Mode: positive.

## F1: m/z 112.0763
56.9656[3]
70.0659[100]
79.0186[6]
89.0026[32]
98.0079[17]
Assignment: Composition C6H10NO+; not identified further. Possibly formed in the source. tR 2.3 min.
Peak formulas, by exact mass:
  70.0659: C4H8N+ (C2H2O lost)

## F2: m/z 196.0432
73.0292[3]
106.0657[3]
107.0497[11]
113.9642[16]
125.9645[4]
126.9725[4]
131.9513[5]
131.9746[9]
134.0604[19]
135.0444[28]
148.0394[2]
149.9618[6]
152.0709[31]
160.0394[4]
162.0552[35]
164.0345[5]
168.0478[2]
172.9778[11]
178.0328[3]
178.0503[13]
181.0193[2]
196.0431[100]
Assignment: Ion formula probably C9H10NO2S+. tR 2.9 min.
Peak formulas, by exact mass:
  196.0431: precursor
  178.0328: C9H8NOS+ (H2O lost)
  168.0478: C8H10NOS+ (CO lost)
  162.0552: C9H8NO2+ (H2S lost)
  160.0394: C9H6NO2+ (H4S lost)
  152.0709: C8H10NO2+ (CS lost)
  148.0394: C8H6NO2+ (CH4S lost)
  135.0444: C8H7O2+ (CH3NS lost)
  134.0604: C8H8NO+ (CH2OS lost)
  126.9725: C4HNO2S+•
  125.9645: C4NO2S+ (C5H10 lost)
  113.9642: C3NO2S+ (C6H10 lost)
  107.0497: C7H7O+ (C2H3NOS lost)
  106.0657: C7H8N+ (C2H2O2S lost)
  73.0292: C3H5O2+

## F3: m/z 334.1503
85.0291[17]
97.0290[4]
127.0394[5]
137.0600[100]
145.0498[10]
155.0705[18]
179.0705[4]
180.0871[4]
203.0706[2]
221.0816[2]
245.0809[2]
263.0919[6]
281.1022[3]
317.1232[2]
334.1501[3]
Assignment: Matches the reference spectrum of 2-Hydroxy-4-(2-hydroxyethyl)phenyl-beta-D-glucopyranoside. Formula C14H20O8, ion [M+NH4]+, structure C1(O)C(O)C(CO)OC(Oc2ccc(CCO)cc2O)C1O. A positional isomer or stereoisomer could give the same spectrum. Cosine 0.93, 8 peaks. tR 2.9 min.
Peak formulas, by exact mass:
  334.1501: precursor
  263.0919: C14H15O5+ (H9NO3 lost)
  180.0871: C6H14NO5+
  179.0705: C10H11O3+
  155.0705: C8H11O3+
  145.0498: C6H9O4+
  137.0600: C8H9O2+
  127.0394: C6H7O3+
  85.0291: C4H5O2+

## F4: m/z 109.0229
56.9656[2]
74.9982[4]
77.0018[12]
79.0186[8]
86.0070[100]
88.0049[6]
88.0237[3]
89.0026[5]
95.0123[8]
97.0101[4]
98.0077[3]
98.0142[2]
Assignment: Unknown. tR 3.4 min.

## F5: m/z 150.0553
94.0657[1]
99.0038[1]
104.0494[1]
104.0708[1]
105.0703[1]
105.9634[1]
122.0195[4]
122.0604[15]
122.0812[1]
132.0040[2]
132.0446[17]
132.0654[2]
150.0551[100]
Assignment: Composition C8H8NO2+; not identified further. tR 3.4 min.
Candidates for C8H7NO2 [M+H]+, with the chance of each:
  3H-indole-2,3-diol, OC1=Nc2ccccc2C1O (0.30)
  2-oxo-N-phenylacetamide, O=CC(=O)Nc1ccccc1 (0.04)
  none of these (0.66)
Peak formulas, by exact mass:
  150.0551: precursor
  132.0446: C8H6NO+ (H2O lost)
  122.0604: C7H8NO+ (CO lost)
  104.0494: C7H6N+ (CH2O2 lost)
  94.0657: C6H8N+ (C2O2 lost)

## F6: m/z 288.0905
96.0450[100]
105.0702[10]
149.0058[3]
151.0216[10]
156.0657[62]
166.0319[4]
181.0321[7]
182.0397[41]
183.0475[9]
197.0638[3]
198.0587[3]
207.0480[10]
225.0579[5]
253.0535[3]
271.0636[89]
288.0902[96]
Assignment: Ion formula probably C12H18NO5S+. tR 3.8 min.
Peak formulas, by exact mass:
  288.0902: precursor
  271.0636: C12H15O5S+ (NH3 lost)
  225.0579: C11H13O3S+ (CH5NO2 lost)
  207.0480: C11H11O2S+ (CH7NO3 lost)
  183.0475: C9H11O2S+
  182.0397: C9H10O2S+•
  181.0321: C9H9O2S+
  156.0657: C7H10NO3+
  151.0216: C8H7OS+
  105.0702: C8H9+
  96.0450: C5H6NO+

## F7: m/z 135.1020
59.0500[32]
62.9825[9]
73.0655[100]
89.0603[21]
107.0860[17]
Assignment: Ion C6H15O3+, likely [M+H]+ of C6H14O3; structure open. tR 4.6 min.
Candidates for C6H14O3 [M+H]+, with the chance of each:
  2-(2-Ethoxyethoxy)ethanol, CCOCCOCCO (0.58)
  none of these (0.42)
Peak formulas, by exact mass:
  89.0603: C4H9O2+ (C2H6O lost)
  73.0655: C4H9O+ (C2H6O2 lost)
  59.0500: C3H7O+ (C3H8O2 lost)

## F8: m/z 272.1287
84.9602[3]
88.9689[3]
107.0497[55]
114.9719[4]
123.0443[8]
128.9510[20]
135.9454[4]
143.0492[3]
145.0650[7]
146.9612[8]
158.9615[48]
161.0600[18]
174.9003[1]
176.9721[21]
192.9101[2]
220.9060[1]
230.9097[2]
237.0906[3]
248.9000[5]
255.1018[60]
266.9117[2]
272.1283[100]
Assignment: Composition C16H18NO3+; not identified further. tR 4.9 min.
Peak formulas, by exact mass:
  272.1283: precursor
  255.1018: C16H15O3+ (NH3 lost)
  237.0906: C16H13O2+ (H2O + NH3 lost)
  161.0600: C10H9O2+
  145.0650: C10H9O+
  143.0492: C10H7O+
  123.0443: C7H7O2+
  107.0497: C7H7O+

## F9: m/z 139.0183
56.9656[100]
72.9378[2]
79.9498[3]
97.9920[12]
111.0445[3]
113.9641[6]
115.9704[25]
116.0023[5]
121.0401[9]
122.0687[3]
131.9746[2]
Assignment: Unassigned. tR 5.2 min.

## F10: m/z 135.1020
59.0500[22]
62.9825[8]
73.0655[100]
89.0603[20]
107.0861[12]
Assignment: Ion C6H15O3+, likely [M+H]+ of C6H14O3; structure open. tR 5.4 min.
Candidates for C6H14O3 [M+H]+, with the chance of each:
  2-(2-Ethoxyethoxy)ethanol, CCOCCOCCO (0.58)
  none of these (0.42)
Peak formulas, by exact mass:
  89.0603: C4H9O2+ (C2H6O lost)
  73.0655: C4H9O+ (C2H6O2 lost)
  59.0500: C3H7O+ (C3H8O2 lost)

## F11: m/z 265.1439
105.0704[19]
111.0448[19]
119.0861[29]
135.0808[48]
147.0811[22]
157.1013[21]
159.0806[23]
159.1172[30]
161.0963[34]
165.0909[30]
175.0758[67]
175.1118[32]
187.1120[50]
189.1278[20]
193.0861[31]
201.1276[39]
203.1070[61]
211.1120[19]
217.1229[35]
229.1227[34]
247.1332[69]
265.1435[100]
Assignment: Composition C15H21O4+; not identified further. tR 5.5 min.
Peak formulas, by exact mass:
  265.1435: precursor
  247.1332: C15H19O3+ (H2O lost)
  229.1227: C15H17O2+ (2 H2O lost)
  217.1229: C14H17O2+ (CH4O2 lost)
  211.1120: C15H15O+ (3 H2O lost)
  203.1070: C13H15O2+ (C2H6O2 lost)
  201.1276: C14H17O+ (CH2O2 + H2O lost)
  193.0861: C11H13O3+ (C4H8O lost)
  189.1278: C13H17O+ (C2H4O3 lost)
  187.1120: C13H15O+ (C2H6O3 lost)
  175.1118: C12H15O+ (C3H6O3 lost)
  175.0758: C11H11O2+ (C4H10O2 lost)
  165.0909: C10H13O2+
  161.0963: C11H13O+
  159.1172: C12H15+
  159.0806: C11H11O+
  157.1013: C12H13+
  147.0811: C10H11O+
  135.0808: C9H11O+
  119.0861: C9H11+
  111.0448: C6H7O2+
  105.0704: C8H9+

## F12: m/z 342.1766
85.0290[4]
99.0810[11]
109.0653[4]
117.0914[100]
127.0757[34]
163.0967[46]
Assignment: Ion C13H28NO9+, likely [M+NH4]+ of C13H24O9; structure open. tR 5.6 min.
Peak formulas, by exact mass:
  163.0967: C7H15O4+
  127.0757: C7H11O2+
  117.0914: C6H13O2+
  99.0810: C6H11O+
  85.0290: C4H5O2+

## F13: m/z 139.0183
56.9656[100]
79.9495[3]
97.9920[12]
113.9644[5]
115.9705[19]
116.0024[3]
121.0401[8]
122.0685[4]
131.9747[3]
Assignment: Not annotated. tR 5.7 min.

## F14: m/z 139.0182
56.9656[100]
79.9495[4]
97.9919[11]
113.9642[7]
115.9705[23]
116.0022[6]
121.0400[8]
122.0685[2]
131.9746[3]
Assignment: No annotation. tR 5.9 min.

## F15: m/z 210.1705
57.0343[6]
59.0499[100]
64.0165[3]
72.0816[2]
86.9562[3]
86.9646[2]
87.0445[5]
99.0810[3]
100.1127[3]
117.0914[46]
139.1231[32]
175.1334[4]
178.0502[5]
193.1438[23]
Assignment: Ion C9H24NO4+, likely [M+NH4]+ of C9H20O4; structure open. tR 6.0 min.
Candidates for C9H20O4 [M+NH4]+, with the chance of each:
  1-[2-(2-hydroxypropoxy)propoxy]propan-2-ol, CC(O)COCC(C)OCC(C)O (0.14)
  3-[3-(3-hydroxypropoxy)propoxy]propan-1-ol, OCCCOCCCOCCCO (0.12)
  2-[2-(2-hydroxypropoxy)propoxy]propan-1-ol, CC(O)COC(C)COC(C)CO (0.07)
  none of these (0.67)
Peak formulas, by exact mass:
  193.1438: C9H21O4+ (NH3 lost)
  117.0914: C6H13O2+ (C3H11NO2 lost)
  87.0445: C4H7O2+
  59.0499: C3H7O+
  57.0343: C3H5O+

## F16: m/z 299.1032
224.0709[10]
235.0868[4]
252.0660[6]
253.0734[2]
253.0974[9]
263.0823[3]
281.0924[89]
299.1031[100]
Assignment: Ion C16H15N2O4+, likely [M+H]+ of C16H14N2O4; structure open. Likely class: Anthracenes. tR 6.2 min.
Candidates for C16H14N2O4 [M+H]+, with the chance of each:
  amlexanox, CC(C)c1ccc2oc3nc(N)c(C(=O)O)cc3c(=O)c2c1 (0.30)
  Nybomycin, Cc1cc(=O)n2c3c(c4c(cc13)c(CO)cc(=O)n4C)OC2 (0.06)
  1,4-bis(hydroxymethylamino)anthracene-9,10-dione, O=C1c2ccccc2C(=O)c2c(NCO)ccc(NCO)c21 (0.04)
  none of these (0.60)
Peak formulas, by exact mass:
  299.1031: precursor
  281.0924: C16H13N2O3+ (H2O lost)
  253.0974: C15H13N2O2+ (CH2O2 lost)
  252.0660: C15H10NO3+ (CH5NO lost)
  224.0709: C14H10NO2+ (C2H5NO2 lost)

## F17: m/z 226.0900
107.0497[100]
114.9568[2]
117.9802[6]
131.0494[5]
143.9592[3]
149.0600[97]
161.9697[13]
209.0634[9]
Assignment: Composition C11H16NO2S+; not identified further. tR 6.3 min.
Peak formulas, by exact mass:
  209.0634: C11H13O2S+ (NH3 lost)
  149.0600: C9H9O2+ (C2H7NS lost)
  131.0494: C9H7O+ (C2H9NOS lost)
  107.0497: C7H7O+

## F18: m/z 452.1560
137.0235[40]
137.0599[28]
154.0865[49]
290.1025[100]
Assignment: Composition C21H26NO10+; not identified further. tR 6.4 min.
Peak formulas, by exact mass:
  290.1025: C15H16NO5+
  154.0865: C8H12NO2+
  137.0599: C8H9O2+
  137.0235: C7H5O3+

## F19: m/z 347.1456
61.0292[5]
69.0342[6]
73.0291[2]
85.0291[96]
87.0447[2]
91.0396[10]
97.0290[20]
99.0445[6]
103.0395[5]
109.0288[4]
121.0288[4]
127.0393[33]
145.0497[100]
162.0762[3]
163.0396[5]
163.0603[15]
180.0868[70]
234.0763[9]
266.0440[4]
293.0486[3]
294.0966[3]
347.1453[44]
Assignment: Ion C14H23N2O8+, likely [M+NH4]+ of C14H19NO8; structure open. Likely class: Organooxygen compounds. tR 6.4 min.
Candidates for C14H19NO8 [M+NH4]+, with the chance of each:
  O=[N+]([O-])CCc1ccc(OC2OC(CO)C(O)C(O)C2O)cc1 (0.13)
  O=[N+]([O-])c1ccc(CCOC2OC(CO)C(O)C(O)C2O)cc1 (0.04)
  none of these (0.83)
Peak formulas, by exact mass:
  347.1453: precursor
  234.0763: C12H12NO4+
  180.0868: C6H14NO5+
  163.0603: C6H11O5+
  163.0396: C9H7O3+
  145.0497: C6H9O4+
  127.0393: C6H7O3+
  109.0288: C6H5O2+
  103.0395: C4H7O3+
  99.0445: C5H7O2+
  97.0290: C5H5O2+
  91.0396: C3H7O3+
  85.0291: C4H5O2+
  69.0342: C4H5O+
  61.0292: C2H5O2+

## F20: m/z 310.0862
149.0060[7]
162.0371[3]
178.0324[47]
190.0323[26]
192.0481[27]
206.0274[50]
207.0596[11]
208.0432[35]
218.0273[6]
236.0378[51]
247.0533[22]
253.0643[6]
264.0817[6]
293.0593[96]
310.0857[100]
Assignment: Ion C13H16N3O4S+, likely [M+H]+ of C13H15N3O4S; structure open. tR 6.4 min.
Candidates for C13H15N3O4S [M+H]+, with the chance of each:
  NC(Cc1cc(O)c2c(c1)SCC=N2)C(=O)NCC(=O)O (in silico) (0.12)
  CNC(=O)C1=Nc2c(O)cc(CC(N)C(=O)O)cc2SC1 (in silico) (0.05)
  none of these (0.83)
Peak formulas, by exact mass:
  310.0857: precursor
  293.0593: C13H13N2O4S+ (NH3 lost)
  253.0643: C11H13N2O3S+ (C2H3NO lost)
  247.0533: C12H11N2O2S+ (CH5NO2 lost)
  236.0378: C11H10NO3S+ (C2H6N2O lost)
  218.0273: C11H8NO2S+ (C2H8N2O2 lost)
  208.0432: C10H10NO2S+
  207.0596: C10H11N2OS+
  206.0274: C10H8NO2S+
  192.0481: C10H10NOS+
  190.0323: C10H8NOS+
  178.0324: C9H8NOS+
  149.0060: C8H5OS+

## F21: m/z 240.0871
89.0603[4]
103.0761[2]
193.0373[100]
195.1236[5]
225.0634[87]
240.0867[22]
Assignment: Best formula C11H13NO5 as [M+H]+; not identified further. tR 6.7 min.
Peak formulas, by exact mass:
  240.0867: precursor
  225.0634: C10H11NO5+•
  193.0373: C9H7NO4+•

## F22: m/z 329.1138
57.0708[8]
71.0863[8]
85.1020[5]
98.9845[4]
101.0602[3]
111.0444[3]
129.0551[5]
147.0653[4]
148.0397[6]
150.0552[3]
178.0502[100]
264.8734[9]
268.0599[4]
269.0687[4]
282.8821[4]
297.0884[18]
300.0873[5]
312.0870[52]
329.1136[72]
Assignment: Composition C17H17N2O5+; not identified further. tR 6.7 min.
Peak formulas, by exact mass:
  329.1136: precursor
  312.0870: C17H14NO5+ (NH3 lost)
  300.0873: C16H14NO5+ (CH3N lost)
  297.0884: C16H13N2O4+ (CH4O lost)
  178.0502: C9H8NO3+
  148.0397: C8H6NO2+
  147.0653: C6H11O4+
  129.0551: C6H9O3+
  71.0863: C5H11+
  57.0708: C4H9+

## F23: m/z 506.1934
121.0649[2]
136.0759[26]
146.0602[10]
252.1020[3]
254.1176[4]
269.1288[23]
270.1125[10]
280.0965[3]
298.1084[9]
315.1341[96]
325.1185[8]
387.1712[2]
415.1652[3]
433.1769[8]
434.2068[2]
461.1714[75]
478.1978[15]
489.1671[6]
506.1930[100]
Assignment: Ion C27H28N3O7+, likely [M+H]+ of C27H27N3O7; structure open. tR 6.7 min.
Candidates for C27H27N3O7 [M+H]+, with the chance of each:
  NC1Cc2ccc(O)c(c2)Oc2ccc(cc2)CC(C(=O)O)NC(=O)C(Cc2ccc(O)cc2)NC1=O (in silico) (0.12)
  NC1Cc2ccc(cc2)Oc2cc(ccc2O)CC(C(=O)O)NC(=O)C(Cc2ccc(O)cc2)NC1=O (in silico) (0.04)
  none of these (0.84)
Peak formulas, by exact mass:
  506.1930: precursor
  489.1671: C27H25N2O7+ (NH3 lost)
  478.1978: C26H28N3O6+ (CO lost)
  461.1714: C26H25N2O6+ (CH3NO lost)
  433.1769: C25H25N2O5+ (C2H3NO2 lost)
  325.1185: C18H17N2O4+
  315.1341: C17H19N2O4+
  298.1084: C17H16NO4+
  270.1125: C16H16NO3+
  269.1288: C16H17N2O2+
  254.1176: C16H16NO2+
  146.0602: C9H8NO+
  136.0759: C8H10NO+

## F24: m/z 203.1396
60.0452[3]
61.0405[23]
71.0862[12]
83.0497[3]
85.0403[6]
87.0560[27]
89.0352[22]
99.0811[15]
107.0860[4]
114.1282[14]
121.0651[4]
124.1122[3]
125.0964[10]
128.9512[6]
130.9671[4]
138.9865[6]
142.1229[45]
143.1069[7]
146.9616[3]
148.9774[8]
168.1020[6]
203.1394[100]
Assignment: Composition C9H19N2O3+; not identified further. tR 6.7 min.
Peak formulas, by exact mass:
  203.1394: precursor
  168.1020: C9H14NO2+ (H2O + NH3 lost)
  143.1069: C8H15O2+ (CH4N2O lost)
  142.1229: C8H16NO+ (CH3NO2 lost)
  125.0964: C8H13O+ (CH6N2O2 lost)
  124.1122: C8H14N+ (CH5NO3 lost)
  121.0651: C8H9O+ (CH10N2O2 lost)
  114.1282: C7H16N+ (C2H3NO3 lost)
  107.0860: C8H11+ (CH8N2O3 lost)
  99.0811: C6H11O+
  89.0352: C2H5N2O2+
  87.0560: C3H7N2O+
  85.0403: C3H5N2O+
  83.0497: C5H7O+
  71.0862: C5H11+
  60.0452: C2H6NO+

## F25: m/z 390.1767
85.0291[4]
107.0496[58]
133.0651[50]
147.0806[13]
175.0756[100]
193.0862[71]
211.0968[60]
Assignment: Ion C17H28NO9+, likely [M+NH4]+ of C17H24O9; structure open. Likely class: Fatty Acyls. tR 6.7 min.
Peak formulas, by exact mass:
  211.0968: C11H15O4+
  193.0862: C11H13O3+
  175.0756: C11H11O2+
  147.0806: C10H11O+
  133.0651: C9H9O+
  107.0496: C7H7O+

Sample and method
Sample origin: Piper methysticum
Instrument: Q Exactive
This injection: strain: Honokane; material: stem
Title: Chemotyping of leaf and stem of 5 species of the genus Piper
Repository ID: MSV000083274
